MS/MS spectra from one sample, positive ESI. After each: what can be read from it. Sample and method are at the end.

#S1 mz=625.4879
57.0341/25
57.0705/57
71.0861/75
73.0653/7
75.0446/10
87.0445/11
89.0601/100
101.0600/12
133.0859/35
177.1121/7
Ion formula C33H69O10+; adduct and structure open. Class: Glycerolipids. Confidence 0.92. Retention 359 s.
Peaks: m/z 57.0341 C3H5O+; m/z 57.0705 C4H9+; m/z 71.0861 C5H11+; m/z 73.0653 C4H9O+; m/z 75.0446 C3H7O2+; m/z 87.0445 C4H7O2+; m/z 89.0601 C4H9O2+; m/z 101.0600 C5H9O2+; m/z 133.0859 C6H13O3+; m/z 177.1121 C8H17O4+

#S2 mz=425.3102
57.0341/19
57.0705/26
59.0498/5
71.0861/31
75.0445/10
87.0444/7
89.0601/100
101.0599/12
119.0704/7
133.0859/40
C21H45O8+; most likely C21H44O8 as [M+H]+. No structure assigned. Class: Glycerolipids. Confidence 0.99. Retention 362 s.
Peaks: m/z 57.0341 C3H5O+; m/z 57.0705 C4H9+; m/z 59.0498 C3H7O+; m/z 71.0861 C5H11+; m/z 75.0445 C3H7O2+; m/z 87.0444 C4H7O2+; m/z 89.0601 C4H9O2+; m/z 101.0599 C5H9O2+; m/z 119.0704 C5H11O3+; m/z 133.0859 C6H13O3+
Possible structures for C21H44O8 [M+H]+ (probability): CCCCCCCCOCC(O)COCCOCCOCCOCCOCCO (in silico), p=0.09; CCCCC(CC)COCC(O)COCCOCCOCCOCCOCCO (in silico), p=0.04; none of these, p=0.87

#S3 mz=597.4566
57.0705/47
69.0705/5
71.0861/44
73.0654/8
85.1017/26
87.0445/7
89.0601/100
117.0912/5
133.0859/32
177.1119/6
Ion formula C31H65O10+; adduct and structure open. Class: Organooxygen compounds. Confidence 0.99. Retention 343 s.
Peaks: m/z 57.0705 C4H9+; m/z 69.0705 C5H9+; m/z 71.0861 C5H11+; m/z 73.0654 C4H9O+; m/z 85.1017 C6H13+; m/z 87.0445 C4H7O2+; m/z 89.0601 C4H9O2+; m/z 117.0912 C6H13O2+; m/z 133.0859 C6H13O3+; m/z 177.1119 C8H17O4+

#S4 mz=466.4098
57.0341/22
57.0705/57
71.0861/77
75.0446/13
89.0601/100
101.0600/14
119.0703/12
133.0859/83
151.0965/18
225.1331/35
C25H56NO6+; most likely C25H52O6 as [M+NH4]+. No structure assigned. Confidence 0.92. Retention 364 s.
Peaks: m/z 57.0341 C3H5O+; m/z 57.0705 C4H9+; m/z 71.0861 C5H11+; m/z 75.0446 C3H7O2+; m/z 101.0600 C5H9O2+; m/z 119.0703 C5H11O3+; m/z 151.0965 C6H15O4+; m/z 225.1331 C9H21O6+

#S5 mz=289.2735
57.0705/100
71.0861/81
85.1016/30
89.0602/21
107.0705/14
C17H37O3+; most likely C17H36O3 as [M+H]+. No structure assigned. Class: Organooxygen compounds. Confidence 0.99. Retention 342 s.
Peaks: m/z 57.0705 C4H9+; m/z 71.0861 C5H11+; m/z 85.1016 C6H13+; m/z 107.0705 C4H11O3+
Possible structures for C17H36O3 [M+H]+ (probability): 2-(2-tridecoxyethoxy)ethanol, CCCCCCCCCCCCCOCCOCCO, p=0.27; none of these, p=0.73

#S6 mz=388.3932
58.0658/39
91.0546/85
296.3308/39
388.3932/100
N-Benzyldimethylstearyl ammonium, CCCCCCCCCCCCCCCCCC[N+](C)(C)Cc1ccccc1 or a close isomer (C27H50N, [M]+). Class: Benzene and substituted derivatives. Confidence 0.97. Retention 338 s.
Peaks: m/z 58.0658 C3H8N+; m/z 91.0546 C7H7+; m/z 388.3932 C27H50N+ (precursor)
Possible structures for C27H50N [M]+ (probability): N-Benzyldimethylstearyl ammonium, CCCCCCCCCCCCCCCCCC[N+](C)(C)Cc1ccccc1, p=0.97; none of these, p=0.03

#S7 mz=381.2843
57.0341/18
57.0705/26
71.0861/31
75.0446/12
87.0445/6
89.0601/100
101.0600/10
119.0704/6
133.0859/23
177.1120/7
C19H41O7+; most likely C19H40O7 as [M+H]+. No structure assigned. Class: Glycerolipids. Confidence 0.99. Retention 363 s.
Peaks: m/z 57.0341 C3H5O+; m/z 57.0705 C4H9+; m/z 71.0861 C5H11+; m/z 75.0446 C3H7O2+; m/z 87.0445 C4H7O2+; m/z 89.0601 C4H9O2+; m/z 101.0600 C5H9O2+; m/z 119.0704 C5H11O3+; m/z 133.0859 C6H13O3+; m/z 177.1120 C8H17O4+
Possible structures for C19H40O7 [M+H]+ (probability): CCCCC(CC)COCC(O)COCCOCCOCCOCCO (in silico), p=0.14; CCCCCCCCOCC(O)COCCOCCOCCOCCO (in silico), p=0.05; none of these, p=0.81

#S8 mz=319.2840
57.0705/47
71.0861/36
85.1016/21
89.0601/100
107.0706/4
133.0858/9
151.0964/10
Neutral formula C18H38O4 ([M+H]+); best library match Triethylene Glycol Monododecyl Ether, SMILES CCCCCCCCCCCCOCCOCCOCCO. Branching and double-bond position are not determined by this spectrum. Retention 344 s.
Peaks: m/z 57.0705 C4H9+; m/z 71.0861 C5H11+; m/z 85.1016 C6H13+; m/z 107.0706 C4H11O3+; m/z 151.0964 C6H15O4+

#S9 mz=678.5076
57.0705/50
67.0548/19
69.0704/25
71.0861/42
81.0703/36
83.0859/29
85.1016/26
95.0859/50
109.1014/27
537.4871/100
Lipid: PE 31:0 (C36H72NO8P, [M+H]+). Retention 354 s.
Peaks: m/z 57.0705 C4H9+; m/z 67.0548 C5H7+; m/z 69.0704 C5H9+; m/z 71.0861 C5H11+; m/z 81.0703 C6H9+; m/z 83.0859 C6H11+; m/z 85.1016 C6H13+; m/z 95.0859 C7H11+; m/z 109.1014 C8H13+

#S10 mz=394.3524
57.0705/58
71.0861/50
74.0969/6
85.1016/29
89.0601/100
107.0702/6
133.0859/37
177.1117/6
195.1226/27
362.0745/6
C21H48NO5+; most likely C21H44O5 as [M+NH4]+. No structure assigned. Class: Organooxygen compounds. Confidence 0.98. Retention 346 s.
Peaks: m/z 57.0705 C4H9+; m/z 71.0861 C5H11+; m/z 85.1016 C6H13+; m/z 107.0702 C4H11O3+; m/z 195.1226 C8H19O5+
Possible structures for C21H44O5 [M+NH4]+ (probability): 2-[2-[2-(2-tridecoxyethoxy)ethoxy]ethoxy]ethanol, CCCCCCCCCCCCCOCCOCCOCCOCCO, p=0.30; 2-[2-[2-[2-(11-methyldodecoxy)ethoxy]ethoxy]ethoxy]ethanol, CC(C)CCCCCCCCCCOCCOCCOCCOCCO, p=0.05; none of these, p=0.65

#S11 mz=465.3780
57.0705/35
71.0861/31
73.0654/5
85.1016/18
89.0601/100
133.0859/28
Ion formula C25H53O7+; adduct and structure open. Class: Organooxygen compounds. Confidence 1.00. Retention 350 s.
Peaks: m/z 57.0705 C4H9+; m/z 71.0861 C5H11+; m/z 73.0654 C4H9O+; m/z 85.1016 C6H13+

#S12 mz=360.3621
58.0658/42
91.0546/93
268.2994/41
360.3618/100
Cetalkonium, CCCCCCCCCCCCCCCC[N+](C)(C)Cc1ccccc1 or a close isomer (C25H46N, [M]+). Confidence 0.97. Retention 340 s.
Peaks: m/z 58.0658 C3H8N+; m/z 91.0546 C7H7+; m/z 360.3618 C25H46N+ (precursor)
Possible structures for C25H46N [M]+ (probability): Cetalkonium, CCCCCCCCCCCCCCCC[N+](C)(C)Cc1ccccc1, p=0.97; none of these, p=0.03

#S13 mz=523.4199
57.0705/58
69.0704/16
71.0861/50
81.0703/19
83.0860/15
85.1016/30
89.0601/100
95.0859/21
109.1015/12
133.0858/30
C28H59O8+; most likely C28H58O8 as [M+H]+. No structure assigned. Confidence 0.95. Retention 358 s.
Peaks: m/z 57.0705 C4H9+; m/z 69.0704 C5H9+; m/z 71.0861 C5H11+; m/z 81.0703 C6H9+; m/z 83.0860 C6H11+; m/z 85.1016 C6H13+; m/z 95.0859 C7H11+; m/z 109.1015 C8H13+
Possible structures for C28H58O8 [M+H]+ (probability): CCCCCCCCCCCCCCOCCOCCOCCOCCOCCOCCOCCO, p=0.48; CCCCCCCCCCCC(C)COCCOCCOCCOCCOCCOCCOCCO (in silico), p=0.03; none of these, p=0.49

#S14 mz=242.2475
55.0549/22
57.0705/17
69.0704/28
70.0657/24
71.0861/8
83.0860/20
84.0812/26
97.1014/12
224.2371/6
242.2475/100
C15H32NO+; most likely C15H31NO as [M+H]+. No structure assigned. Confidence 0.93. Retention 363 s.
Peaks: m/z 55.0549 C4H7+; m/z 57.0705 C4H9+; m/z 69.0704 C5H9+; m/z 70.0657 C4H8N+; m/z 71.0861 C5H11+; m/z 83.0860 C6H11+; m/z 84.0812 C5H10N+; m/z 97.1014 C7H13+; m/z 224.2371 C15H30N+ loss of H2O; m/z 242.2475 C15H32NO+ (precursor)

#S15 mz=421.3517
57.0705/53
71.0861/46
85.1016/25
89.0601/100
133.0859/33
C23H49O6+; most likely C23H48O6 as [M+H]+. No structure assigned. Class: Organooxygen compounds. Confidence 0.98. Retention 346 s.
Peaks: m/z 57.0705 C4H9+; m/z 71.0861 C5H11+; m/z 85.1016 C6H13+
Possible structures for C23H48O6 [M+H]+ (probability): 2-[2-[2-[2-(2-tridecoxyethoxy)ethoxy]ethoxy]ethoxy]ethanol, CCCCCCCCCCCCCOCCOCCOCCOCCOCCO, p=0.48; none of these, p=0.52

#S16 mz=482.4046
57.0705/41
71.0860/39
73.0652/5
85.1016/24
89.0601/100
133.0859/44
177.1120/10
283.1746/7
C25H56NO7+; most likely C25H52O7 as [M+NH4]+. No structure assigned. Confidence 0.99. Retention 346 s.
Peaks: m/z 57.0705 C4H9+; m/z 71.0860 C5H11+; m/z 73.0652 C4H9O+; m/z 85.1016 C6H13+
Possible structures for C25H52O7 [M+NH4]+ (probability): CCCCCCCCCCCCCOCCOCCOCCOCCOCCOCCO, p=0.30; CC(C)CCCCCCCCCCOCCOCCOCCOCCOCCOCCO, p=0.11; none of these, p=0.59

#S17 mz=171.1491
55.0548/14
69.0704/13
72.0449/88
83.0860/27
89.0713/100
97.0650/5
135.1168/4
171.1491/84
C9H19N2O+; most likely C9H18N2O as [M+H]+. No structure assigned. Confidence 0.91. Retention 353 s.
Peaks: m/z 55.0548 C4H7+; m/z 69.0704 C5H9+; m/z 72.0449 C3H6NO+ loss of C6H13N; m/z 83.0860 C6H11+ loss of C3H8N2O; m/z 89.0713 C3H9N2O+ loss of C6H10; m/z 97.0650 C6H9O+ loss of C3H10N2; m/z 171.1491 C9H19N2O+ (precursor)
Possible structures for C9H18N2O [M+H]+ (probability): 3-Cyclohexyl-1,1-dimethylurea, CN(C)C(=O)NC1CCCCC1, p=0.25; none of these, p=0.75

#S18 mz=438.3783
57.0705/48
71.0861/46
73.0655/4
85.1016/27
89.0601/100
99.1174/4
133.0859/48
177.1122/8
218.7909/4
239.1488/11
C23H52NO6+; most likely C23H48O6 as [M+NH4]+. No structure assigned. Class: Organooxygen compounds. Confidence 0.98. Retention 346 s.
Peaks: m/z 57.0705 C4H9+; m/z 71.0861 C5H11+; m/z 73.0655 C4H9O+; m/z 85.1016 C6H13+; m/z 99.1174 C7H15+; m/z 239.1488 C10H23O6+
Possible structures for C23H48O6 [M+NH4]+ (probability): 2-[2-[2-[2-(2-tridecoxyethoxy)ethoxy]ethoxy]ethoxy]ethanol, CCCCCCCCCCCCCOCCOCCOCCOCCOCCO, p=0.30; none of these, p=0.70

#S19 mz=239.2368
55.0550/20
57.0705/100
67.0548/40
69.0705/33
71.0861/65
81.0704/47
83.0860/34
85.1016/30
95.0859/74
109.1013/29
Ion formula C16H31O+; adduct and structure open. Class: Fatty Acyls. Confidence 1.00. Retention 365 s.
Peaks: m/z 55.0550 C4H7+; m/z 57.0705 C4H9+; m/z 67.0548 C5H7+; m/z 69.0705 C5H9+; m/z 71.0861 C5H11+; m/z 81.0704 C6H9+; m/z 83.0860 C6H11+; m/z 85.1016 C6H13+; m/z 95.0859 C7H11+; m/z 109.1013 C8H13+

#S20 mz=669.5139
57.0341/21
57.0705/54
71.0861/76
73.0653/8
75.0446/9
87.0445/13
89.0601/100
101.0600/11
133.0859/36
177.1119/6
Ion formula C35H73O11+; adduct and structure open. Class: Organooxygen compounds. Confidence 0.98. Retention 357 s.
Peaks: m/z 57.0341 C3H5O+; m/z 57.0705 C4H9+; m/z 71.0861 C5H11+; m/z 73.0653 C4H9O+; m/z 75.0446 C3H7O2+; m/z 87.0445 C4H7O2+; m/z 89.0601 C4H9O2+; m/z 101.0600 C5H9O2+; m/z 133.0859 C6H13O3+; m/z 177.1119 C8H17O4+

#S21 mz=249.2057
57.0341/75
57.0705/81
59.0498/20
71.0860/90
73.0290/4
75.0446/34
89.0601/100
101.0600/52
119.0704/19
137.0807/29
C13H29O4+; most likely C13H28O4 as [M+H]+. No structure assigned. Class: Glycerolipids. Confidence 0.99. Retention 368 s.
Peaks: m/z 57.0341 C3H5O+; m/z 57.0705 C4H9+; m/z 59.0498 C3H7O+; m/z 71.0860 C5H11+; m/z 73.0290 C3H5O2+; m/z 75.0446 C3H7O2+; m/z 89.0601 C4H9O2+; m/z 101.0600 C5H9O2+; m/z 119.0704 C5H11O3+; m/z 137.0807 C5H13O4+
Possible structures for C13H28O4 [M+H]+ (probability): 3-(2-octoxyethoxy)propane-1,2-diol, CCCCCCCCOCCOCC(O)CO, p=0.18; CCCCCCCCOCC(O)COCCO (in silico), p=0.09; none of these, p=0.73

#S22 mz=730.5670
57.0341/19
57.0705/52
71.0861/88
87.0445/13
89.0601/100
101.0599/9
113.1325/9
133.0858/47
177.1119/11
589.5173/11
C37H80NO12+; most likely C37H76O12 as [M+NH4]+. No structure assigned. Class: Organooxygen compounds. Confidence 0.92. Retention 357 s.
Peaks: m/z 57.0341 C3H5O+; m/z 57.0705 C4H9+; m/z 71.0861 C5H11+; m/z 87.0445 C4H7O2+; m/z 89.0601 C4H9O2+; m/z 101.0599 C5H9O2+; m/z 113.1325 C8H17+; m/z 133.0858 C6H13O3+; m/z 177.1119 C8H17O4+
Possible structures for C37H76O12 [M+NH4]+ (probability): CCCCCCCCCCCCCCCOCCOCCOCCOCCOCCOCCOCCOCCOCCOCCOCCO, p=0.53; none of these, p=0.47

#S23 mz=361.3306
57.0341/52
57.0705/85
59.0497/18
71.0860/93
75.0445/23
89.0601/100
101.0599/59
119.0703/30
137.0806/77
Ion formula C21H45O4+; adduct and structure open. May be an in-source fragment. Confidence 0.99. Retention 367 s.
Peaks: m/z 57.0341 C3H5O+; m/z 57.0705 C4H9+; m/z 59.0497 C3H7O+; m/z 71.0860 C5H11+; m/z 75.0445 C3H7O2+; m/z 101.0599 C5H9O2+; m/z 119.0703 C5H11O3+; m/z 137.0806 C5H13O4+

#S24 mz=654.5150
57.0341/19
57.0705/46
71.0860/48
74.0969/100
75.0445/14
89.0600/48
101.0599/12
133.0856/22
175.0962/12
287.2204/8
Ion formula C34H72NO10+; adduct and structure open. Confidence 0.99. Retention 370 s.
Peaks: m/z 57.0341 C3H5O+; m/z 57.0705 C4H9+; m/z 71.0860 C5H11+; m/z 75.0445 C3H7O2+; m/z 101.0599 C5H9O2+; m/z 175.0962 C8H15O4+

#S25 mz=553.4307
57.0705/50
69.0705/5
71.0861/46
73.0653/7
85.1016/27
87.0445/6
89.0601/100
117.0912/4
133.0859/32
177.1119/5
Ion formula C29H61O9+; adduct and structure open. Class: Organooxygen compounds. Confidence 0.99. Retention 344 s.
Peaks: m/z 57.0705 C4H9+; m/z 69.0705 C5H9+; m/z 71.0861 C5H11+; m/z 73.0653 C4H9O+; m/z 85.1016 C6H13+; m/z 87.0445 C4H7O2+; m/z 89.0601 C4H9O2+; m/z 117.0912 C6H13O2+; m/z 133.0859 C6H13O3+; m/z 177.1119 C8H17O4+

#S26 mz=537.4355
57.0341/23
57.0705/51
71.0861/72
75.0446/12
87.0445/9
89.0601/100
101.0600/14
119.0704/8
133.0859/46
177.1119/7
Ion formula C29H61O8+; adduct and structure open. Class: Organooxygen compounds. Confidence 1.00. Retention 362 s.
Peaks: m/z 57.0341 C3H5O+; m/z 57.0705 C4H9+; m/z 71.0861 C5H11+; m/z 75.0446 C3H7O2+; m/z 87.0445 C4H7O2+; m/z 101.0600 C5H9O2+; m/z 119.0704 C5H11O3+

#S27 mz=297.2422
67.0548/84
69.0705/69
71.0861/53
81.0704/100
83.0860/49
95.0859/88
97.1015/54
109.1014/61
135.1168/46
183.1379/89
Ion formula C18H33O3+; adduct and structure open. Confidence 1.00. Retention 341 s.
Peaks: m/z 67.0548 C5H7+; m/z 69.0705 C5H9+; m/z 71.0861 C5H11+; m/z 81.0704 C6H9+; m/z 83.0860 C6H11+; m/z 95.0859 C7H11+; m/z 97.1015 C7H13+; m/z 109.1014 C8H13+; m/z 135.1168 C10H15+; m/z 183.1379 C11H19O2+

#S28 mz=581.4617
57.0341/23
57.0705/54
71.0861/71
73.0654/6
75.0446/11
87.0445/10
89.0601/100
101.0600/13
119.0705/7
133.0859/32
Ion formula C31H65O9+; adduct and structure open. Confidence 1.00. Retention 360 s.
Peaks: m/z 57.0341 C3H5O+; m/z 57.0705 C4H9+; m/z 71.0861 C5H11+; m/z 73.0654 C4H9O+; m/z 75.0446 C3H7O2+; m/z 87.0445 C4H7O2+; m/z 101.0600 C5H9O2+; m/z 119.0705 C5H11O3+

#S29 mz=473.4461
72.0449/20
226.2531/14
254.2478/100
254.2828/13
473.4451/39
Best ion formula, uncertain: C31H57N2O+. Confidence 0.79. Retention 338 s.
Peaks: m/z 72.0449 C3H6NO+; m/z 226.2531 C15H32N+; m/z 254.2478 C16H32NO+; m/z 473.4451 C31H57N2O+ (precursor)

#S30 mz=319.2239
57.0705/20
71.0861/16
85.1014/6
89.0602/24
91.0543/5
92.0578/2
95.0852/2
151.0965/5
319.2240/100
Ion formula C18H32NaO3+; adduct and structure open. This ion alone may not settle the call. Confidence 0.98. Retention 341 s.
Peaks: m/z 57.0705 C4H9+; m/z 71.0861 C5H11+; m/z 85.1014 C6H13+; m/z 91.0543 C7H7+; m/z 95.0852 C7H11+; m/z 319.2240 C18H32NaO3+ (precursor)

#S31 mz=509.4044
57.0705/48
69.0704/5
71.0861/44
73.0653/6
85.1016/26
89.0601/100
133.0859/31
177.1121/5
Ion formula C27H57O8+; adduct and structure open. Class: Organooxygen compounds. Confidence 1.00. Retention 345 s.
Peaks: m/z 57.0705 C4H9+; m/z 69.0704 C5H9+; m/z 71.0861 C5H11+; m/z 73.0653 C4H9O+; m/z 85.1016 C6H13+

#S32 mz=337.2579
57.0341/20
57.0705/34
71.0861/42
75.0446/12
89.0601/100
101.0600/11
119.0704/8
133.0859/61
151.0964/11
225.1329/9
C17H37O6+; most likely C17H36O6 as [M+H]+. No structure assigned. Class: Glycerolipids. Confidence 0.99. Retention 365 s.
Peaks: m/z 57.0341 C3H5O+; m/z 57.0705 C4H9+; m/z 71.0861 C5H11+; m/z 75.0446 C3H7O2+; m/z 89.0601 C4H9O2+; m/z 101.0600 C5H9O2+; m/z 119.0704 C5H11O3+; m/z 133.0859 C6H13O3+; m/z 151.0964 C6H15O4+; m/z 225.1329 C9H21O6+
Possible structures for C17H36O6 [M+H]+ (probability): CCCCC(CC)COCC(O)COCCOCCOCCO (in silico), p=0.12; CCCCCCCCOCC(O)COCCOCCOCCO (in silico), p=0.06; none of these, p=0.82

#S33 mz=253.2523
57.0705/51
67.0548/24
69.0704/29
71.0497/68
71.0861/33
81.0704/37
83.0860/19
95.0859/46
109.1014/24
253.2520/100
Ion formula C17H33O+; adduct and structure open. Confidence 1.00. Retention 354 s.
Peaks: m/z 57.0705 C4H9+; m/z 67.0548 C5H7+; m/z 69.0704 C5H9+; m/z 71.0497 C4H7O+; m/z 71.0861 C5H11+; m/z 81.0704 C6H9+; m/z 83.0860 C6H11+; m/z 95.0859 C7H11+; m/z 109.1014 C8H13+; m/z 253.2520 C17H33O+ (precursor)

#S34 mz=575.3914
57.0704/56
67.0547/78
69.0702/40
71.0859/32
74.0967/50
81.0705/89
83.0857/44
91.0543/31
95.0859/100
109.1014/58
C29H60KO8+; most likely C29H60O8 as [M+K]+. No structure assigned. This ion alone may not settle the call. Confidence 0.90. Retention 363 s.
Peaks: m/z 57.0704 C4H9+; m/z 67.0547 C5H7+; m/z 69.0702 C5H9+; m/z 71.0859 C5H11+; m/z 81.0705 C6H9+; m/z 83.0857 C6H11+; m/z 91.0543 C7H7+; m/z 95.0859 C7H11+; m/z 109.1014 C8H13+

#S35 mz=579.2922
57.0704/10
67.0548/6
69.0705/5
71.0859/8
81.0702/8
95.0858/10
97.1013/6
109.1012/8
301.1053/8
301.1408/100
Ion formula C32H44NaO8+; adduct and structure open. Confidence 0.91. Retention 339 s.
Peaks: m/z 57.0704 C4H9+; m/z 67.0548 C5H7+; m/z 69.0705 C5H9+; m/z 71.0859 C5H11+; m/z 81.0702 C6H9+; m/z 95.0858 C7H11+; m/z 97.1013 C7H13+; m/z 109.1012 C8H13+; m/z 301.1053 C15H18NaO5+; m/z 301.1408 C16H22NaO4+

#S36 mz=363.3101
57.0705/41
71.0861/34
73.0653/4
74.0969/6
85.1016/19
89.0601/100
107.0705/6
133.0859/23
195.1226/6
Putatively 3,6,9,12-Tetraoxatetracosan-1-ol (C20H42O5, [M+H]+): CCCCCCCCCCCCOCCOCCOCCOCCO Chain, branch and double-bond positions are not determined. Retention 344 s.
Peaks: m/z 57.0705 C4H9+; m/z 71.0861 C5H11+; m/z 73.0653 C4H9O+; m/z 85.1016 C6H13+; m/z 107.0705 C4H11O3+; m/z 195.1226 C8H19O5+

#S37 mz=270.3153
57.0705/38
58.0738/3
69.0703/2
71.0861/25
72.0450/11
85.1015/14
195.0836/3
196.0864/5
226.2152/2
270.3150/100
Ion formula C18H40N+; adduct and structure open. Confidence 1.00. Retention 337 s.
Peaks: m/z 57.0705 C4H9+; m/z 69.0703 C5H9+; m/z 71.0861 C5H11+; m/z 85.1015 C6H13+; m/z 270.3150 C18H40N+ (precursor)

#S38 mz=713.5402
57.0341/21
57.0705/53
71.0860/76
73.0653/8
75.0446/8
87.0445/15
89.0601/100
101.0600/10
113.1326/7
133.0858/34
Ion formula C37H77O12+; adduct and structure open. Confidence 0.93. Retention 356 s.
Peaks: m/z 57.0341 C3H5O+; m/z 57.0705 C4H9+; m/z 71.0860 C5H11+; m/z 73.0653 C4H9O+; m/z 75.0446 C3H7O2+; m/z 87.0445 C4H7O2+; m/z 89.0601 C4H9O2+; m/z 101.0600 C5H9O2+; m/z 113.1326 C8H17+; m/z 133.0858 C6H13O3+

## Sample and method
Species: Streptomyces sp.
Instrument: Q Exactive HF
Study design: Non-targeted metabolomics of extracts from Streptomyces isolates, intended for natural product discovery in a teaching class. Extracts of several isolates are compared with a media blank and a QC mix.
Project: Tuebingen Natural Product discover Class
Tags: Natural compounds, Streptomyces
MassIVE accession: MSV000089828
